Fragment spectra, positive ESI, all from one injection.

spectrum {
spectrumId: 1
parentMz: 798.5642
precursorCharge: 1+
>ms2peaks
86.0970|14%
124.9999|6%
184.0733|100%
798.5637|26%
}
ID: Lipid PC 36:4;O (C44H80NO9P, [M+H]+); chains and positions are not fixed. (p = 0.98). Retention 891 s.
Fragment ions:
- m/z 86.0970 C5H12N+
- m/z 798.5637 C44H81NO9P+ (precursor)

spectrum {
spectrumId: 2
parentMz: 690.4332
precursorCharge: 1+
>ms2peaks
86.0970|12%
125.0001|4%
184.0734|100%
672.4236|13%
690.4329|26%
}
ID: Formula only (level 4): C35H64NO10P, [M+H]+. Retention 892 s.
Fragment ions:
- m/z 86.0970 C5H12N+
- m/z 672.4236 C35H63NO9P+ (H2O lost)
- m/z 690.4329 C35H65NO10P+ (precursor)

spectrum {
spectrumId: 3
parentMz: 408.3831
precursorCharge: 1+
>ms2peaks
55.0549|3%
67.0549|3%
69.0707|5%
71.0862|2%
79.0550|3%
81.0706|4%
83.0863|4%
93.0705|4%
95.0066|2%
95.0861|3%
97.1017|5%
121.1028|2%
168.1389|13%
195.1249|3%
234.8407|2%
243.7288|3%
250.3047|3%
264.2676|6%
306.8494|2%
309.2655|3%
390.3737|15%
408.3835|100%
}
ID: Ion formula C26H50NO2+; adduct and structure open. (p = 1.00). Retention 913 s.
Fragment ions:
- m/z 55.0549 C4H7+
- m/z 67.0549 C5H7+
- m/z 69.0707 C5H9+
- m/z 71.0862 C5H11+
- m/z 79.0550 C6H7+
- m/z 81.0706 C6H9+
- m/z 83.0863 C6H11+
- m/z 93.0705 C7H9+
- m/z 95.0861 C7H11+
- m/z 97.1017 C7H13+
- m/z 168.1389 C10H18NO+
- m/z 390.3737 C26H48NO+ (H2O lost)
- m/z 408.3835 C26H50NO2+ (precursor)

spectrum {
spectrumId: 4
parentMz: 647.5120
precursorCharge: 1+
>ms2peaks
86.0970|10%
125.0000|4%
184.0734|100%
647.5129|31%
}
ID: [M+H]+ of SM 30:1;O2, C35H71N2O6P (rule-based lipid annotation). Only the total of carbons and double bonds is known. Retention 918 s.
Fragment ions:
- m/z 86.0970 C5H12N+
- m/z 647.5129 C35H72N2O6P+ (precursor)

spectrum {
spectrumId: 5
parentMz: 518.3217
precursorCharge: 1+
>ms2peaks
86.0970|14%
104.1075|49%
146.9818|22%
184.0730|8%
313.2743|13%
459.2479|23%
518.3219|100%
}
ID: [M+Na]+ of LPC 16:0, C24H50NO7P; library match, given at the level the spectrum supports. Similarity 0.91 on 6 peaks. Retention 919 s.
Fragment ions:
- m/z 86.0970 C5H12N+
- m/z 104.1075 C5H14NO+
- m/z 146.9818 C2H5NaO4P+
- m/z 313.2743 C19H37O3+
- m/z 518.3219 C24H50NNaO7P+ (precursor)

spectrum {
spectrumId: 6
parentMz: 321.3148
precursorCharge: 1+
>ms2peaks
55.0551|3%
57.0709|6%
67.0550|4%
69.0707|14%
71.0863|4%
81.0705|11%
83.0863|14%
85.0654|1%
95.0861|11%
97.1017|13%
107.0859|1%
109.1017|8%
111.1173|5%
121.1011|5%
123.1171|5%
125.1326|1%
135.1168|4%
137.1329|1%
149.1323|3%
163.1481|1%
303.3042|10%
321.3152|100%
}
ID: Ion formula C22H41O+; adduct and structure open. Class: Fatty Acyls. (p = 1.00). Retention 921 s.
Fragment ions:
- m/z 55.0551 C4H7+
- m/z 57.0709 C4H9+
- m/z 67.0550 C5H7+
- m/z 69.0707 C5H9+
- m/z 71.0863 C5H11+
- m/z 81.0705 C6H9+
- m/z 83.0863 C6H11+
- m/z 85.0654 C5H9O+
- m/z 95.0861 C7H11+
- m/z 97.1017 C7H13+
- m/z 107.0859 C8H11+
- m/z 109.1017 C8H13+
- m/z 111.1173 C8H15+
- m/z 121.1011 C9H13+
- m/z 123.1171 C9H15+
- m/z 125.1326 C9H17+
- m/z 135.1168 C10H15+
- m/z 137.1329 C10H17+
- m/z 149.1323 C11H17+
- m/z 163.1481 C12H19+
- m/z 321.3152 C22H41O+ (precursor)

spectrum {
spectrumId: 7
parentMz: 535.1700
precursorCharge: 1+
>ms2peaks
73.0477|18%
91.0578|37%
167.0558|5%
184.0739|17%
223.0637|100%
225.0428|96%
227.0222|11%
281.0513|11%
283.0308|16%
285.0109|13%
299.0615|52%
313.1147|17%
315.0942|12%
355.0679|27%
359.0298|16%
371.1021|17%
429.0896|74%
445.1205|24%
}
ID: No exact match. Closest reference: floctafenine, O=C(OCC(O)CO)c1ccccc1Nc1ccnc2c(C(F)(F)F)cccc12 ([M+H-H2O]+ 389.1108), shifted by +146.0579 (+C6H10O4). Ion formula C26H26F3N2O7+. Most simply a deoxyhexose added (such as rhamnose), position undetermined. The formula is firmer than the structure. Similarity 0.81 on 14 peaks. Retention 926 s.
Fragment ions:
- m/z 167.0558 C5H11O6+
- m/z 223.0637 C14H9NO2+•
- m/z 225.0428 C13H7NO3+•
- m/z 429.0896 C21H15F2N2O6+

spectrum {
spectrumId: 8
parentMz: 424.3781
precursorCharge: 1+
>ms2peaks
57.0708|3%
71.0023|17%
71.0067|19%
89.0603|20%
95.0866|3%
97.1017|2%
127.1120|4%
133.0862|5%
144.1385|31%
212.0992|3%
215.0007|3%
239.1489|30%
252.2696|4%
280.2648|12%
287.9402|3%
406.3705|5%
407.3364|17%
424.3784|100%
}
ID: Ion formula C26H50NO3+; adduct and structure open. (p = 0.90). Retention 926 s.
Fragment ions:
- m/z 57.0708 C4H9+
- m/z 95.0866 C7H11+
- m/z 97.1017 C7H13+
- m/z 127.1120 C8H15O+
- m/z 144.1385 C8H18NO+
- m/z 252.2696 C17H34N+
- m/z 280.2648 C18H34NO+
- m/z 406.3705 C26H48NO2+ (H2O lost)
- m/z 424.3784 C26H50NO3+ (precursor)
Possible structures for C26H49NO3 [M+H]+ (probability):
- CCCCCCCCCCCCC=CC1OCC(NC(=O)CCCCCCC)C1O 0.25
- CCC(C)(CC)CC(=O)NC(CC(C)C(=O)C(C)(CC)CC)C(=O)C(C)(CC)CC 0.05
- CCC(C)(CC)CC(=O)NC(CC(C)(C)C(=O)C(C)(CC)CC)C(=O)C(C)(C)CC 0.04
- CCCCCC=CCC=CCCCCCCCC(=O)OCCCCNCCCCO 0.03
- other 0.63

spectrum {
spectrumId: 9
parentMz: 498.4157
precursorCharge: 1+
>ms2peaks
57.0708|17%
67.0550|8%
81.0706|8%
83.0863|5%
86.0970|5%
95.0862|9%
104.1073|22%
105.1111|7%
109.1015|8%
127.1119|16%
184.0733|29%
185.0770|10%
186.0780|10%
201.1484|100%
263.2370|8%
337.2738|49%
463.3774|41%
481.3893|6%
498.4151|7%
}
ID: Ion formula C29H56NO5+; adduct and structure open. Class: Glycerolipids. (p = 1.00). Retention 936 s.
Fragment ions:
- m/z 57.0708 C4H9+
- m/z 67.0550 C5H7+
- m/z 81.0706 C6H9+
- m/z 83.0863 C6H11+
- m/z 95.0862 C7H11+
- m/z 109.1015 C8H13+
- m/z 127.1119 C8H15O+
- m/z 201.1484 C11H21O3+
- m/z 263.2370 C18H31O+
- m/z 337.2738 C21H37O3+
- m/z 481.3893 C29H53O5+ (NH3 lost)
- m/z 498.4151 C29H56NO5+ (precursor)

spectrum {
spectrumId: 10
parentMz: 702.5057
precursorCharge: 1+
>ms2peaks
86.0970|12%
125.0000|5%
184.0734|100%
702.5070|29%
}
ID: Fragments are those of a phosphatidylcholine. Mass fits PC 30:2, C38H72NO8P, as [M+H]+. Sum composition; the individual chains are not resolved. Retention 938 s.
Fragment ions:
- m/z 86.0970 C5H12N+
- m/z 702.5070 C38H73NO8P+ (precursor)

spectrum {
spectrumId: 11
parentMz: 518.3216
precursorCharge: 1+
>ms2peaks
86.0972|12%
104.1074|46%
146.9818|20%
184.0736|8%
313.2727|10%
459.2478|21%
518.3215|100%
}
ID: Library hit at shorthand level: LPC 16:0 | C24H50NO7P | [M+Na]+. Branching and the place of the chain on the backbone are not determined. Class: lysophosphatidylcholine. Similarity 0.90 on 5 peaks. Retention 941 s.
Fragment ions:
- m/z 86.0972 C5H12N+
- m/z 104.1074 C5H14NO+
- m/z 146.9818 C2H5NaO4P+
- m/z 518.3215 C24H50NNaO7P+ (precursor)

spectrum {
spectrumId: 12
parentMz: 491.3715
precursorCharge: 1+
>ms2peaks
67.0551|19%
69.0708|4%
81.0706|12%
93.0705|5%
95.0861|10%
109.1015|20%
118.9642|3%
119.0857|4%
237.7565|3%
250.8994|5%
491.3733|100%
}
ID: Ion formula C30H51O5+; adduct and structure open. (p = 0.98). Retention 953 s.
Fragment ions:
- m/z 67.0551 C5H7+
- m/z 69.0708 C5H9+
- m/z 81.0706 C6H9+
- m/z 93.0705 C7H9+
- m/z 95.0861 C7H11+
- m/z 109.1015 C8H13+
- m/z 119.0857 C9H11+
- m/z 491.3733 C30H51O5+ (precursor)

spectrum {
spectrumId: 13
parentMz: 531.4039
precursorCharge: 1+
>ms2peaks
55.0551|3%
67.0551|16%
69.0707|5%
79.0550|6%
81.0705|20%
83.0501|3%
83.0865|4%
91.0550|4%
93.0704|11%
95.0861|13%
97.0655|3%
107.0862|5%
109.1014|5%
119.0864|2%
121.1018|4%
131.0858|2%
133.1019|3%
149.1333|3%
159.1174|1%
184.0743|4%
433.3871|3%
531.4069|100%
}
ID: Ion formula C33H55O5+; adduct and structure open. (p = 0.99). Retention 956 s.
Fragment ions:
- m/z 55.0551 C4H7+
- m/z 67.0551 C5H7+
- m/z 69.0707 C5H9+
- m/z 79.0550 C6H7+
- m/z 81.0705 C6H9+
- m/z 83.0501 C5H7O+
- m/z 83.0865 C6H11+
- m/z 91.0550 C7H7+
- m/z 93.0704 C7H9+
- m/z 95.0861 C7H11+
- m/z 97.0655 C6H9O+
- m/z 107.0862 C8H11+
- m/z 109.1014 C8H13+
- m/z 119.0864 C9H11+
- m/z 121.1018 C9H13+
- m/z 131.0858 C10H11+
- m/z 133.1019 C10H13+
- m/z 149.1333 C11H17+
- m/z 159.1174 C12H15+
- m/z 531.4069 C33H55O5+ (precursor)

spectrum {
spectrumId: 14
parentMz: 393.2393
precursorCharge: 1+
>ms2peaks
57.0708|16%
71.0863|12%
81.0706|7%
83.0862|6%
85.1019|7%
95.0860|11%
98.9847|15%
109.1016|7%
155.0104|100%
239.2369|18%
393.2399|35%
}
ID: Ion formula C19H38O6P+; adduct and structure open. Class: Glycerophospholipids. (p = 1.00). Retention 961 s.
Fragment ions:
- m/z 57.0708 C4H9+
- m/z 71.0863 C5H11+
- m/z 81.0706 C6H9+
- m/z 83.0862 C6H11+
- m/z 85.1019 C6H13+
- m/z 95.0860 C7H11+
- m/z 98.9847 H4O4P+
- m/z 109.1016 C8H13+
- m/z 155.0104 C3H8O5P+
- m/z 393.2399 C19H38O6P+ (precursor)
Possible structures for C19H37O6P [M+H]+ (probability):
- CPA(16:0/0:0), CCCCCCCCCCCCCCCC(=O)OCC1COP(=O)(O)O1 0.30
- other 0.70

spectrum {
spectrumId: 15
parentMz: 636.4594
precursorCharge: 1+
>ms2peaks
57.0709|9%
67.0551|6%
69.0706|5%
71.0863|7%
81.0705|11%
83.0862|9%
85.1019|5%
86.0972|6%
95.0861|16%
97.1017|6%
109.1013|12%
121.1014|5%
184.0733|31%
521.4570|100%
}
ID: Ion formula C33H67NO8P+; adduct and structure open. Class: Glycerophospholipids. (p = 1.00). Retention 963 s.
Fragment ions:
- m/z 57.0709 C4H9+
- m/z 67.0551 C5H7+
- m/z 69.0706 C5H9+
- m/z 71.0863 C5H11+
- m/z 81.0705 C6H9+
- m/z 83.0862 C6H11+
- m/z 85.1019 C6H13+
- m/z 95.0861 C7H11+
- m/z 97.1017 C7H13+
- m/z 109.1013 C8H13+
- m/z 121.1014 C9H13+

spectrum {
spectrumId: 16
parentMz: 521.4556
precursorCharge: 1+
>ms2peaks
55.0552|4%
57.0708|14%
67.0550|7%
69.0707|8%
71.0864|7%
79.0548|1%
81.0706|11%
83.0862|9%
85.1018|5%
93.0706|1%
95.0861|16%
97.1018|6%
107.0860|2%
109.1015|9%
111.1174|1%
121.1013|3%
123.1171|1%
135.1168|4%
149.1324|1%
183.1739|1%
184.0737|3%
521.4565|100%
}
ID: Ion formula C33H61O4+; adduct and structure open. Class: Glycerolipids. (p = 0.99) May be an in-source fragment of scan 15. Retention 966 s.
Fragment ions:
- m/z 55.0552 C4H7+
- m/z 57.0708 C4H9+
- m/z 67.0550 C5H7+
- m/z 69.0707 C5H9+
- m/z 71.0864 C5H11+
- m/z 79.0548 C6H7+
- m/z 81.0706 C6H9+
- m/z 83.0862 C6H11+
- m/z 85.1018 C6H13+
- m/z 93.0706 C7H9+
- m/z 95.0861 C7H11+
- m/z 97.1018 C7H13+
- m/z 107.0860 C8H11+
- m/z 109.1015 C8H13+
- m/z 111.1174 C8H15+
- m/z 121.1013 C9H13+
- m/z 123.1171 C9H15+
- m/z 135.1168 C10H15+
- m/z 149.1324 C11H17+
- m/z 521.4565 C33H61O4+ (precursor)

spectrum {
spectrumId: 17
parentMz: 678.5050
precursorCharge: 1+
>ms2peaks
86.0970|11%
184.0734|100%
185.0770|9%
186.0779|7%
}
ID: Lipid: PC 28:0 (C36H72NO8P, [M+H]+). Retention 976 s.
Fragment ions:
- m/z 86.0970 C5H12N+

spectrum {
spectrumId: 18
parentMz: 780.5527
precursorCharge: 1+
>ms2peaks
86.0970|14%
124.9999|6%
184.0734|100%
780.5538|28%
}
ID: Level 3: PC 36:5 | C44H78NO8P | [M+H]+. Retention 980 s.
Fragment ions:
- m/z 86.0970 C5H12N+
- m/z 780.5538 C44H79NO8P+ (precursor)

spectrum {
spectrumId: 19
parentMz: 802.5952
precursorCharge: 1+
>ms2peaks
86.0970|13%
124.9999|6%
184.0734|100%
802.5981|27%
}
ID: Lipid PC 36:2;O (C44H84NO9P, [M+H]+); chains and positions are not fixed. (p = 0.93). Retention 982 s.
Fragment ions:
- m/z 86.0970 C5H12N+
- m/z 802.5981 C44H85NO9P+ (precursor)

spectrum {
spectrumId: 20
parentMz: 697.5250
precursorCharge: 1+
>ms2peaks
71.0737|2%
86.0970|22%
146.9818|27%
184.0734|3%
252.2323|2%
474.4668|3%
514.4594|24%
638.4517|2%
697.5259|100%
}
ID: Lipid SM 32:1;O2 (C37H75N2O6P, [M+Na]+); chains and positions are not fixed. (p = 0.96). Retention 986 s.
Fragment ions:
- m/z 86.0970 C5H12N+
- m/z 146.9818 C2H5NaO4P+
- m/z 252.2323 C16H30NO+
- m/z 474.4668 C30H61NNaO+
- m/z 697.5259 C37H75N2NaO6P+ (precursor)

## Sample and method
MS platform: Q Exactive
Run type: standard
Material: lipid standard mix
Method: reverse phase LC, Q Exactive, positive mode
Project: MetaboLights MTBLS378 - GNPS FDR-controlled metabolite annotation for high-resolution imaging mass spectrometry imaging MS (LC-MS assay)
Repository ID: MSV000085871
